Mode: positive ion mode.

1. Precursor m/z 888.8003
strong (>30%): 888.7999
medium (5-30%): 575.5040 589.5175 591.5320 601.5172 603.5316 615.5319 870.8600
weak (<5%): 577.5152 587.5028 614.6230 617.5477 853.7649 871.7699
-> [M+NH4]+ of TG 53:3, C56H102O6 (rule-based lipid annotation). Sum composition; the individual chains are not resolved. RT = 632 s.
Peaks: 575.5040 C37H67O4+; 587.5028 C38H67O4+; 589.5175 C38H69O4+; 591.5320 C38H71O4+; 601.5172 C39H69O4+; 603.5316 C39H71O4+; 614.6230 C42H80NO+; 615.5319 C40H71O4+; 617.5477 C40H73O4+; 888.7999 precursor

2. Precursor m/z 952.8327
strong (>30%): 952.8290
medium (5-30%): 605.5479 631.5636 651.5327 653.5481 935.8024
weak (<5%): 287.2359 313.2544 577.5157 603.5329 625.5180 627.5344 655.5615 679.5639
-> [M+NH4]+ of TG 58:6, C61H106O6 (rule-based lipid annotation). Only the total of carbons and double bonds is known. RT = 635 s.
Peaks: 287.2359 C20H31O+; 313.2544 C22H33O+; 603.5329 C39H71O4+; 605.5479 C39H73O4+; 625.5180 C41H69O4+; 627.5344 C41H71O4+; 631.5636 C41H75O4+; 651.5327 C43H71O4+; 653.5481 C43H73O4+; 679.5639 C45H75O4+; 935.8024 C61H107O6+; 952.8290 precursor

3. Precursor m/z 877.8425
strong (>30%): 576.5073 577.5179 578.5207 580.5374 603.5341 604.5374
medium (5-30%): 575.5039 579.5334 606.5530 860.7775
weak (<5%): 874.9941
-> No confident match or formula. RT = 637 s

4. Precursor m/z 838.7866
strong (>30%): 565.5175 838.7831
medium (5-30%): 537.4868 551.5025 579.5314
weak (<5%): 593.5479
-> triacylglycerol; TG 49:0; C52H100O6; [M+NH4]+. Sum composition; the individual chains are not resolved. RT = 640 s.
Peaks: 537.4868 C34H65O4+; 551.5025 C35H67O4+; 565.5175 C36H69O4+; 593.5479 C38H73O4+; 838.7831 precursor

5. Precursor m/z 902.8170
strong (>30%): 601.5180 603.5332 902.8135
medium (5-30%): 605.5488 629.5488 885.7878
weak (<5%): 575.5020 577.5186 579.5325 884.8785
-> [M+NH4]+ of TG 54:3, C57H104O6 (rule-based lipid annotation). Sum composition; the individual chains are not resolved. RT = 640 s.
Peaks: 575.5020 C37H67O4+; 577.5186 C37H69O4+; 579.5325 C37H71O4+; 601.5180 C39H69O4+; 603.5332 C39H71O4+; 605.5488 C39H73O4+; 629.5488 C41H73O4+; 885.7878 C57H105O6+; 902.8135 precursor

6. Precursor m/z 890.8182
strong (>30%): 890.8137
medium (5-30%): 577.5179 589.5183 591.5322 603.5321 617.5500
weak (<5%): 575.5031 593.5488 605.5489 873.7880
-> Lipid: TG 53:2 (C56H104O6, [M+NH4]+). RT = 645 s.
Peaks: 577.5179 C37H69O4+; 589.5183 C38H69O4+; 591.5322 C38H71O4+; 593.5488 C38H73O4+; 603.5321 C39H71O4+; 605.5489 C39H73O4+; 617.5500 C40H73O4+; 873.7880 C56H105O6+; 890.8137 precursor

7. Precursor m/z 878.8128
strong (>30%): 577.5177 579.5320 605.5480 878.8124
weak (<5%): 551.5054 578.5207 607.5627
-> Level 3: TG 52:1 | C55H104O6 | [M+NH4]+. RT = 649 s.
Peaks: 577.5177 C37H69O4+; 579.5320 C37H71O4+; 605.5480 C39H73O4+; 878.8124 precursor

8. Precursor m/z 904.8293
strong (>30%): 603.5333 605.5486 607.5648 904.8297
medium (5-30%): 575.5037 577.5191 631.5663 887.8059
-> Level 3: TG 54:2 | C57H106O6 | [M+NH4]+. RT = 650 s.
Peaks: 575.5037 C37H67O4+; 577.5191 C37H69O4+; 603.5333 C39H71O4+; 605.5486 C39H73O4+; 607.5648 C39H75O4+; 631.5663 C41H75O4+; 887.8059 C57H107O6+; 904.8297 precursor

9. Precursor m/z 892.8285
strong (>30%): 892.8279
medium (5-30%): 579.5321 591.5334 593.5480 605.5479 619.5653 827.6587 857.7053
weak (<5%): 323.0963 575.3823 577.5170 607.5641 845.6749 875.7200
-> Lipid: TG 53:1 (C56H106O6, [M+NH4]+). Sum composition; the individual chains are not resolved. RT = 656 s.
Peaks: 577.5170 C37H69O4+; 579.5321 C37H71O4+; 591.5334 C38H71O4+; 593.5480 C38H73O4+; 605.5479 C39H73O4+; 607.5641 C39H75O4+; 619.5653 C40H75O4+; 892.8279 precursor

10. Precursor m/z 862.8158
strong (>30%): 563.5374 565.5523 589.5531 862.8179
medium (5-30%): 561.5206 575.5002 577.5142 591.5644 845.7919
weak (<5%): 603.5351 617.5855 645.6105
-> C55H104O5, [M+NH4]+: TG O-52:2 or an isomer (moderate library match). Compound class: ether triacylglycerol. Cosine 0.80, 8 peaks. RT = 658 s.
Peaks: 563.5374 C37H71O3+; 589.5531 C39H73O3+; 862.8179 precursor

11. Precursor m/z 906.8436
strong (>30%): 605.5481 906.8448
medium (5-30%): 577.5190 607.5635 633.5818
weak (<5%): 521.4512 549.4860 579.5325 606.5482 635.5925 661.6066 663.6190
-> triacylglycerol; TG 54:1; C57H108O6; [M+NH4]+. RT = 663 s.
Peaks: 549.4860 C35H65O4+; 577.5190 C37H69O4+; 605.5481 C39H73O4+; 606.5482 C38H72NO4+; 607.5635 C39H75O4+; 633.5818 C41H77O4+; 906.8448 precursor

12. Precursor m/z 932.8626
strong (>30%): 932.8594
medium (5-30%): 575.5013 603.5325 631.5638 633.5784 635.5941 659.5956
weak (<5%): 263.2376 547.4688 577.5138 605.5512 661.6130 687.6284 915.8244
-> Lipid: TG 56:2 (C59H110O6, [M+NH4]+). Sum composition; the individual chains are not resolved. RT = 663 s.
Peaks: 575.5013 C37H67O4+; 603.5325 C39H71O4+; 605.5512 C39H73O4+; 631.5638 C41H75O4+; 633.5784 C41H77O4+; 635.5941 C41H79O4+; 659.5956 C43H79O4+; 661.6130 C43H81O4+; 687.6284 C45H83O4+; 932.8594 precursor

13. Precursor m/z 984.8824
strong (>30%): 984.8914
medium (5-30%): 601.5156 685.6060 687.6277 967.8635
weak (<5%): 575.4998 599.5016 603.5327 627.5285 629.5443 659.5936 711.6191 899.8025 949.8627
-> Unknown. RT = 664 s

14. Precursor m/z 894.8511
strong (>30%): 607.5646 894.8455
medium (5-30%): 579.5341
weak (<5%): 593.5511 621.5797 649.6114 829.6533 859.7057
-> triacylglycerol; TG 53:0; C56H108O6; [M+NH4]+. Only the total of carbons and double bonds is known. RT = 668 s.
Peaks: 579.5341 C37H71O4+; 607.5646 C39H75O4+; 621.5797 C40H77O4+; 649.6114 C42H81O4+; 894.8455 precursor

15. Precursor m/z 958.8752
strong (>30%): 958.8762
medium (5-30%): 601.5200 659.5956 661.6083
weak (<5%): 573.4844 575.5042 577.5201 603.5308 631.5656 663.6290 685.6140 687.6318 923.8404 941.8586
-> Lipid: TG 58:3 (C61H112O6, [M+NH4]+). Only the total of carbons and double bonds is known. RT = 669 s.
Peaks: 575.5042 C37H67O4+; 577.5201 C37H69O4+; 601.5200 C39H69O4+; 631.5656 C41H75O4+; 659.5956 C43H79O4+; 663.6290 C43H83O4+; 685.6140 C45H81O4+; 687.6318 C45H83O4+; 923.8404 C61H111O5+; 941.8586 C61H113O6+; 958.8762 precursor

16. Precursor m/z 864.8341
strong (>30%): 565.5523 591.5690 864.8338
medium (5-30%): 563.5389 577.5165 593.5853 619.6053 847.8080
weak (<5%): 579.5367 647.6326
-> Tentative composition C55H110NO5+. RT = 670 s.
Peaks: 563.5389 C37H71O3+; 565.5523 C37H73O3+; 591.5690 C39H75O3+; 593.5853 C39H77O3+; 619.6053 C41H79O3+; 647.6326 C43H83O3+; 847.8080 C55H107O5+; 864.8338 precursor

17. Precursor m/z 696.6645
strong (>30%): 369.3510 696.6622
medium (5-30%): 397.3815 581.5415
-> [M+NH4]+ of CE 20:1, C47H82O2 (rule-based lipid annotation). The chain is known only by its carbons and double bonds. RT = 674 s.
Peaks: 369.3510 C27H45+; 397.3815 C29H49+; 696.6622 precursor

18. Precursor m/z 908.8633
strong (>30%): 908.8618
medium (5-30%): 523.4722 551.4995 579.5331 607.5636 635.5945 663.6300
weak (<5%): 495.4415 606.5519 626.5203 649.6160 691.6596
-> [M+NH4]+ of TG 54:0, C57H110O6 (rule-based lipid annotation). RT = 677 s.
Peaks: 495.4415 C31H59O4+; 523.4722 C33H63O4+; 579.5331 C37H71O4+; 607.5636 C39H75O4+; 635.5945 C41H79O4+; 649.6160 C42H81O4+; 663.6300 C43H83O4+; 691.6596 C45H87O4+; 908.8618 precursor

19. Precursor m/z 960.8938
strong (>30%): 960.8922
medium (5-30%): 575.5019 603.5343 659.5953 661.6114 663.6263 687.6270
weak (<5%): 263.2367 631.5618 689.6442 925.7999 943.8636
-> Lipid: TG 58:2 (C61H114O6, [M+NH4]+). RT = 678 s.
Peaks: 575.5019 C37H67O4+; 603.5343 C39H71O4+; 659.5953 C43H79O4+; 661.6114 C43H81O4+; 663.6263 C43H83O4+; 687.6270 C45H83O4+; 689.6442 C45H85O4+; 943.8636 C61H115O6+; 960.8922 precursor

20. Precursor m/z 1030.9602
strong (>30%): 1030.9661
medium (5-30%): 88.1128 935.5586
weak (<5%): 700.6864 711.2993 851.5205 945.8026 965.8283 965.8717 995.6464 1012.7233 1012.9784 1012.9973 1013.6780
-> No confident match or formula. RT = 679 s

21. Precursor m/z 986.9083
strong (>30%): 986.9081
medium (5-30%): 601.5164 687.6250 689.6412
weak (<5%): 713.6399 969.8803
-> triacylglycerol; TG 60:3; C63H116O6; [M+NH4]+. RT = 681 s.
Peaks: 601.5164 C39H69O4+; 687.6250 C45H83O4+; 689.6412 C45H85O4+; 969.8803 C63H117O6+; 986.9081 precursor

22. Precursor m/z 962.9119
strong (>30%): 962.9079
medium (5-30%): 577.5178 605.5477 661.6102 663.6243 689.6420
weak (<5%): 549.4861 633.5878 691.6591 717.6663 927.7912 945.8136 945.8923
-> triacylglycerol; TG 58:1; C61H116O6; [M+NH4]+. Only the total of carbons and double bonds is known. RT = 693 s.
Peaks: 549.4861 C35H65O4+; 577.5178 C37H69O4+; 605.5477 C39H73O4+; 661.6102 C43H81O4+; 689.6420 C45H85O4+; 691.6591 C45H87O4+; 962.9079 precursor

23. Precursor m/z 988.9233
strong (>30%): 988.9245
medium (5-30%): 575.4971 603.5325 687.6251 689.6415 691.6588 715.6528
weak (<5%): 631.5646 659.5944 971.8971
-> Level 3: TG 60:2 | C63H118O6 | [M+NH4]+. RT = 694 s.
Peaks: 603.5325 C39H71O4+; 631.5646 C41H75O4+; 659.5944 C43H79O4+; 687.6251 C45H83O4+; 689.6415 C45H85O4+; 691.6588 C45H87O4+; 971.8971 C63H119O6+; 988.9245 precursor

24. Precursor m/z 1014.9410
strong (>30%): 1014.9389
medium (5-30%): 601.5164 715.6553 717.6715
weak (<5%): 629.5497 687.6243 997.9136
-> Level 3: TG 62:3 | C65H120O6 | [M+NH4]+. Sum composition; the individual chains are not resolved. RT = 697 s.
Peaks: 601.5164 C39H69O4+; 629.5497 C41H73O4+; 717.6715 C47H89O4+; 997.9136 C65H121O6+; 1014.9389 precursor

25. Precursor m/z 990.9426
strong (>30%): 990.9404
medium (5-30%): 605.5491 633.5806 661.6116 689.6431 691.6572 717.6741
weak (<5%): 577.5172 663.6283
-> Level 3: TG 60:1 | C63H120O6 | [M+NH4]+. Only the total of carbons and double bonds is known. RT = 707 s.
Peaks: 577.5172 C37H69O4+; 605.5491 C39H73O4+; 633.5806 C41H77O4+; 661.6116 C43H81O4+; 689.6431 C45H85O4+; 691.6572 C45H87O4+; 717.6741 C47H89O4+; 990.9404 precursor

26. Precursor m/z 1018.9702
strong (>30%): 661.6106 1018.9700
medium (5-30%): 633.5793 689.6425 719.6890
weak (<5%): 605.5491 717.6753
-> Lipid: TG 62:1 (C65H124O6, [M+NH4]+). RT = 725 s.
Peaks: 605.5491 C39H73O4+; 633.5793 C41H77O4+; 661.6106 C43H81O4+; 689.6425 C45H85O4+; 717.6753 C47H89O4+; 719.6890 C47H91O4+; 1018.9700 precursor

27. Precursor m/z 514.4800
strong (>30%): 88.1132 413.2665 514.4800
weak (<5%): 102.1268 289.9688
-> No confident match or formula. RT = 747 s

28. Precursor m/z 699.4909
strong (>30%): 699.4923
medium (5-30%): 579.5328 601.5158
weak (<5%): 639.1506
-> Ion C37H73NaO8P+, likely [M+Na]+ of C37H73O8P; structure open. Likely class: Glycerophospholipids. RT = 771 s.
Peaks: 579.5328 C35H72NaO4+; 601.5158 C37H70NaO4+; 699.4923 precursor

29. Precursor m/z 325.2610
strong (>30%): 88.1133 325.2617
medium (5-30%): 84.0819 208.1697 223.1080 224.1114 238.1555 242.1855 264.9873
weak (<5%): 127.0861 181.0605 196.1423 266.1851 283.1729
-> Not annotated. RT = 896 s

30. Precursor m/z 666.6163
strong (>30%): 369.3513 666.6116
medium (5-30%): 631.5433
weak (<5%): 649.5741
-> Fragments are those of a cholesteryl ester. Mass fits CE 18:2, C45H76O2, as [M+NH4]+. Double-bond position and branching are not determined. RT = 947 s.
Peaks: 369.3513 C27H45+; 666.6116 precursor

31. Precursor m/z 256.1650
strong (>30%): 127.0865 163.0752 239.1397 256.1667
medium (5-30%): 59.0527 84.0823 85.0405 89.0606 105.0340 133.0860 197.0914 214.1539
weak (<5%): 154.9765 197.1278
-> Tentative composition C12H22N3O3+. RT = 1085 s.
Peaks: 85.0405 C3H5N2O+; 105.0340 C7H5O+; 127.0865 C6H11N2O+; 163.0752 C10H11O2+; 197.0914 C9H13N2O3+; 197.1278 C10H17N2O2+; 214.1539 C10H20N3O2+; 239.1397 C12H19N2O3+; 256.1667 precursor

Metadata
Organism: Homo sapiens
This injection: clinical group: scleroderma, low risk of PAH; material: plasma; method: reversed-phase LC-MS, positive mode, QTOF; treatment: peak exercise
Study: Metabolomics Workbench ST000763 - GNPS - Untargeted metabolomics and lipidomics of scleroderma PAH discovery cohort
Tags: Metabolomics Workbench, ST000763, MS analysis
